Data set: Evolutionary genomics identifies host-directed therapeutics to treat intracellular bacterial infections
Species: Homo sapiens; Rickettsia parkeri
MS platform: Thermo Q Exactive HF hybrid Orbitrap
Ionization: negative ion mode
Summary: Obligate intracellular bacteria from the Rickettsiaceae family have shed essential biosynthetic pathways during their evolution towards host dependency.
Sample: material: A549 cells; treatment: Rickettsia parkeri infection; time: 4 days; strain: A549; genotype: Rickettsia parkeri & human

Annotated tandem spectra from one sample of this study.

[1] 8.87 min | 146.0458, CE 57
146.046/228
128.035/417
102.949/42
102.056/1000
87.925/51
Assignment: The ion is C5H8NO4-. Class: Carboxylic acids and derivatives. Estimated probability 1.00.
Annotated peaks: 102.056: C4H8NO2-; 128.035: C5H6NO3-; 146.046: precursor

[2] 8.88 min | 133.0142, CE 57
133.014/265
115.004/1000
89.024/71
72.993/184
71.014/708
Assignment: The ion is C4H5O5-. Class: Hydroxy acids and derivatives. Estimated probability 1.00.
Annotated peaks: 71.014: C3H3O2-; 72.993: C2HO3-; 89.024: C3H5O3-; 115.004: C4H3O4-; 133.014: precursor

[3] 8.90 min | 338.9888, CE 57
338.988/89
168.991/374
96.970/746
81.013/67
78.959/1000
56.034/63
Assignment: The ion is C6H13O12P2-. Estimated probability 1.00.
Annotated peaks: 78.959: O3P-; 96.970: H2O4P-; 168.991: C3H6O6P-; 338.988: precursor

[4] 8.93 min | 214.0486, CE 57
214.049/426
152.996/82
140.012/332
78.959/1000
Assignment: The ion is C5H13NO6P-. Class: Glycerophospholipids. Estimated probability 1.00.
Annotated peaks: 78.959: O3P-; 140.012: C2H7NO4P-; 152.996: C3H6O5P-; 214.049: precursor

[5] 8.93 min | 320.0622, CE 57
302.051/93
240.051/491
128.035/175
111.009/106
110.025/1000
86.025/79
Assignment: Likely formula C11H15NO10 ([M-H]-, ion C11H14NO10-). Class: Carboxylic acids and derivatives. Estimated probability 1.00.
Annotated peaks: 86.025: C3H4NO2-; 110.025: C5H4NO2-; 111.009: C5H3O3-; 128.035: C5H6NO3-; 240.051: C10H10NO6-; 302.051: C11H12NO9-
Structure candidates for C11H15NO10 [M-H]-, most likely first: O=C(O)CCC(NC(=O)CC(O)(CC(=O)O)C(=O)O)C(=O)O (0.47); O=C(O)CCC(NC(=O)C(O)(CC(=O)O)CC(=O)O)C(=O)O (0.30); not listed (0.23)

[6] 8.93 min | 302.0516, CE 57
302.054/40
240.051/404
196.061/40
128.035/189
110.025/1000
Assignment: Likely formula C11H13NO9 ([M-H]-, ion C11H12NO9-). Class: Carboxylic acids and derivatives. Estimated probability 0.98.
Annotated peaks: 110.025: C5H4NO2-; 128.035: C5H6NO3-; 196.061: C9H10NO4-; 240.051: C10H10NO6-; 302.054: precursor
Structure candidates for C11H13NO9 [M-H]-, most likely first: O=C(O)CCC(C(=O)O)N1C(=O)CC(O)(CC(=O)O)C1=O (0.12); O=C(O)C=C(CC(=O)NC(CCC(=O)O)C(=O)O)C(=O)O (in silico) (0.11); not listed (0.77)

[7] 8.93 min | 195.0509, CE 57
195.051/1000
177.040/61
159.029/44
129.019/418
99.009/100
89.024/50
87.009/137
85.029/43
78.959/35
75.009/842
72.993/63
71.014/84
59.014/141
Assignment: Tentative: Gluconic acid (C6H12O7, [M-H]-), C(O)(C(=O)O)C(O)C(O)C(O)CO, or a close isomer. Belongs to Organic oxygen compounds > Organooxygen compounds.
Annotated peaks: 59.014: C2H3O2-; 71.014: C3H3O2-; 72.993: C2HO3-; 75.009: C2H3O3-; 85.029: C4H5O2-; 87.009: C3H3O3-; 89.024: C3H5O3-; 99.009: C4H3O3-; 129.019: C5H5O4-; 159.029: C6H7O5-; 177.040: C6H9O6-; 195.051: precursor

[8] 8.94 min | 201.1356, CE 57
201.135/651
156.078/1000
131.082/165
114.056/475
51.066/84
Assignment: Likely formula C8H18N4O2 ([M-H]-, ion C8H17N4O2-). Class: Carboxylic acids and derivatives. Estimated probability 1.00.
Annotated peaks: 114.056: C5H8NO2-; 131.082: C5H11N2O2-; 156.078: C6H10N3O2-; 201.135: precursor
Structure candidates for C8H18N4O2 [M-H]-, most likely first: N,N-dimethylarginine, [H]N=C(NCCCC(N)C(=O)O)N(C)C (0.14); not listed (0.86)

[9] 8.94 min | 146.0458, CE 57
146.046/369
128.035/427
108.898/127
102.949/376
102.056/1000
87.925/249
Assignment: Best structure, with high confidence: glutamic acid, NC(CCC(=O)O)C(=O)O (C5H9NO4, [M-H]-). Class: Carboxylic acids and derivatives. Estimated probability 0.90.
Annotated peaks: 102.056: C4H8NO2-; 128.035: C5H6NO3-; 146.046: precursor
Structure candidates for C5H9NO4 [M-H]-, most likely first: glutamic acid, NC(CCC(=O)O)C(=O)O (0.90); not listed (0.10)

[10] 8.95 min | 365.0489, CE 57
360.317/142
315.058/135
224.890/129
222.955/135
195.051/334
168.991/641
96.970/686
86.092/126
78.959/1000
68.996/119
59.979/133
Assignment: The ion is C9H18O13P-. Class: Organooxygen compounds. Estimated probability 0.99.
Annotated peaks: 78.959: O3P-; 96.970: H2O4P-; 168.991: C3H6O6P-; 195.051: C6H11O7-

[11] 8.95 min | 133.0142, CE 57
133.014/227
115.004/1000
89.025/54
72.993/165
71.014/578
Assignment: The ion is C4H5O5-. Class: Hydroxy acids and derivatives. Estimated probability 1.00.
Annotated peaks: 71.014: C3H3O2-; 72.993: C2HO3-; 89.025: C3H5O3-; 115.004: C4H3O4-; 133.014: precursor

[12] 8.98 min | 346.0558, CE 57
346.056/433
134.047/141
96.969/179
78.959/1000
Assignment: The ion is C10H13N5O7P-. Class: Purine nucleotides. Estimated probability 1.00.
Annotated peaks: 78.959: O3P-; 96.969: H2O4P-; 134.047: C5H4N5-; 346.056: precursor

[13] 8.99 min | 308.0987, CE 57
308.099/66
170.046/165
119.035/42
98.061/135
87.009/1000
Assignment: Level 2: N-acetylneuraminate | C11H19NO9 | [M-H]- | CC(=O)NC1C(O)CC(O)(C(=O)O)OC1C(O)C(O)CO Ambiguous: Aceneuramic acid (CC(=O)NC(C(O)CC(=O)C(=O)O)C(O)C(O)C(O)CO) fits too. Class: Organooxygen compounds.
Annotated peaks: 87.009: C3H3O3-; 98.061: C5H8NO-; 119.035: C4H7O4-; 170.046: C7H8NO4-; 308.099: precursor

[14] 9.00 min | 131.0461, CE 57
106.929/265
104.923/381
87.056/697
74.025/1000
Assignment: Likely formula C4H8N2O3 ([M-H]-, ion C4H7N2O3-). Estimated probability 0.98.
Annotated peaks: 74.025: C2H4NO2-; 87.056: C3H7N2O-
Structure candidates for C4H8N2O3 [M-H]-, most likely first: Glycyl-glycine, NCC(=O)NCC(=O)O (0.38); not listed (0.62)

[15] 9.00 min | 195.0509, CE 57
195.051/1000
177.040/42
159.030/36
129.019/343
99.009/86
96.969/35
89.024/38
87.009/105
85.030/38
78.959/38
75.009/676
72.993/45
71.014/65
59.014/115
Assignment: C6H12O7, [M-H]-: Gluconic acid or an isomer (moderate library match). O=C(O)C(O)C(O)C(O)C(O)CO. (Organic oxygen compounds > Organooxygen compounds) May be an in-source fragment of 10.
Annotated peaks: 59.014: C2H3O2-; 71.014: C3H3O2-; 72.993: C2HO3-; 75.009: C2H3O3-; 85.030: C4H5O2-; 87.009: C3H3O3-; 89.024: C3H5O3-; 99.009: C4H3O3-; 129.019: C5H5O4-; 159.030: C6H7O5-; 177.040: C6H9O6-; 195.051: precursor

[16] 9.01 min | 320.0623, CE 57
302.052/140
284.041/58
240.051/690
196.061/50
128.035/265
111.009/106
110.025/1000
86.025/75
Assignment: Likely formula C11H15NO10 ([M-H]-, ion C11H14NO10-). Class: Carboxylic acids and derivatives. Estimated probability 1.00.
Annotated peaks: 86.025: C3H4NO2-; 110.025: C5H4NO2-; 111.009: C5H3O3-; 128.035: C5H6NO3-; 196.061: C9H10NO4-; 240.051: C10H10NO6-; 284.041: C11H10NO8-; 302.052: C11H12NO9-
Structure candidates for C11H15NO10 [M-H]-, most likely first: O=C(O)CCC(NC(=O)CC(O)(CC(=O)O)C(=O)O)C(=O)O (0.47); O=C(O)CCC(NC(=O)C(O)(CC(=O)O)CC(=O)O)C(=O)O (0.30); not listed (0.23)

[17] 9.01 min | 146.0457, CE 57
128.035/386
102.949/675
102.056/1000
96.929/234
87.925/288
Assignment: Best structure, with high confidence: glutamic acid, NC(CCC(=O)O)C(=O)O (C5H9NO4, [M-H]-). Class: Carboxylic acids and derivatives. Estimated probability 0.90.
Annotated peaks: 102.056: C4H8NO2-; 128.035: C5H6NO3-
Structure candidates for C5H9NO4 [M-H]-, most likely first: glutamic acid, NC(CCC(=O)O)C(=O)O (0.90); not listed (0.10)

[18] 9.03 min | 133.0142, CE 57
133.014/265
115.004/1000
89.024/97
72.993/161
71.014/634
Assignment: The ion is C4H5O5-. Class: Hydroxy acids and derivatives. Estimated probability 1.00.
Annotated peaks: 71.014: C3H3O2-; 72.993: C2HO3-; 89.024: C3H5O3-; 115.004: C4H3O4-; 133.014: precursor

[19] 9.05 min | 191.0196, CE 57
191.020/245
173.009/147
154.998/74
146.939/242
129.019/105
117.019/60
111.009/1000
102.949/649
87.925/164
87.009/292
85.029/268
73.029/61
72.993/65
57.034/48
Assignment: Likely formula C6H8O7 ([M-H]-, ion C6H7O7-). Class: Carboxylic acids and derivatives. Estimated probability 1.00.
Annotated peaks: 57.034: C3H5O-; 72.993: C2HO3-; 73.029: C3H5O2-; 85.029: C4H5O2-; 87.009: C3H3O3-; 111.009: C5H3O3-; 117.019: C4H5O4-; 129.019: C5H5O4-; 173.009: C6H5O6-; 191.020: precursor
Structure candidates for C6H8O7 [M-H]-, most likely first: Citric acid, O=C(O)CC(O)(CC(=O)O)C(=O)O (0.28); Isocitric acid, O=C(O)CC(C(=O)O)C(O)C(=O)O (0.14); 2-(dioxiran-3-ylmethyl)-2-hydroxybutanedioic acid, O=C(O)CC(O)(CC1OO1)C(=O)O (0.03); not listed (0.55)

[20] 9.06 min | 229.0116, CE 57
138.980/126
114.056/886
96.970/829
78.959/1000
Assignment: Likely formula C5H11O8P ([M-H]-, ion C5H10O8P-). Estimated probability 0.90.
Annotated peaks: 78.959: O3P-; 96.970: H2O4P-; 138.980: C2H4O5P-
Structure candidates for C5H11O8P [M-H]-, most likely first: Ribose 5-phosphate, O=P(O)(O)OCC1OC(O)C(O)C1O (0.08); 2-[2,3-dihydroxypropoxy(hydroxy)phosphoryl]oxyacetic acid, O=C(O)COP(=O)(O)OCC(O)CO (0.05); O=C(CO)OC(CO)COP(=O)(O)O (in silico) (0.04); not listed (0.83)
